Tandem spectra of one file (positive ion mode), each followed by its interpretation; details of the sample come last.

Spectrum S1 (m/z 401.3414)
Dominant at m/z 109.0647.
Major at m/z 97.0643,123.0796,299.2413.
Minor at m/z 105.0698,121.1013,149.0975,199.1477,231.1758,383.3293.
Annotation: C27H45O2+; most likely C27H44O2 as [M+H]+. No structure assigned. Class: Steroids and steroid derivatives. (p = 0.98). Eluted at 5.8 min.
Chance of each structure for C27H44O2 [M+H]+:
  CC(C)CC(O)CC(C)C1CCC2C3CCC4=CC(=O)CCC4(C)C3CCC12C, p=0.20
  CC(C)CCC(O)C(C)C1CCC2C3CCC4=CC(=O)CCC4(C)C3CCC12C, p=0.10
  3-oxocholest-4-en-26-ol, CC(CO)CCCC(C)C1CCC2C3CCC4=CC(=O)CCC4(C)C3CCC12C, p=0.08
  CC(C)CCCC(C)(O)C1CCC2C3CCC4=CC(=O)CCC4(C)C3CCC21C (in silico), p=0.03
  CC(C)C(O)CCC(C)C1CCC2C3CCC4=CC(=O)CCC4(C)C3CCC12C (in silico), p=0.03
  other, p=0.56
Fragment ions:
  m/z 97.0643 C6H9O+
  m/z 105.0698 C8H9+
  m/z 109.0647 C7H9O+
  m/z 121.1013 C9H13+
  m/z 123.0796 C8H11O+
  m/z 199.1477 C15H19+
  m/z 231.1758 C16H23O+ (loss of C11H22O)
  m/z 383.3293 C27H43O+ (loss of H2O)

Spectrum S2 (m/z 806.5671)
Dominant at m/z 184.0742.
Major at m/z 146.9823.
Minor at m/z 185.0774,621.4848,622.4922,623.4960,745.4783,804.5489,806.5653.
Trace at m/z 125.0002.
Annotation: C46H81NO8P+; most likely C46H80NO8P as [M+H]+. No structure assigned. Class: Glycerophospholipids. (p = 0.94). Eluted at 6.1 min.
Fragment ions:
  m/z 184.0742 C5H15NO4P+
  m/z 806.5653 precursor

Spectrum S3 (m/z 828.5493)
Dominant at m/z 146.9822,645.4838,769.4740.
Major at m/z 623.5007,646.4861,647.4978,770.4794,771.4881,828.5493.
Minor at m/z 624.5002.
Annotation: Ion formula C46H80NNaO8P+; adduct and structure open. Class: Glycerophospholipids. (p = 0.98). Eluted at 6.1 min.
Fragment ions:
  m/z 146.9822 C2H5NaO4P+
  m/z 769.4740 C43H71NaO8P+ (loss of C3H9N)
  m/z 828.5493 precursor

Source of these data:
Organism or sample type: Mus musculus
Acquired on: impact
Sample: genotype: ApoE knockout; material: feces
Title: ApoE-Knockout Mice Hypoxia Antibiotics
Accession: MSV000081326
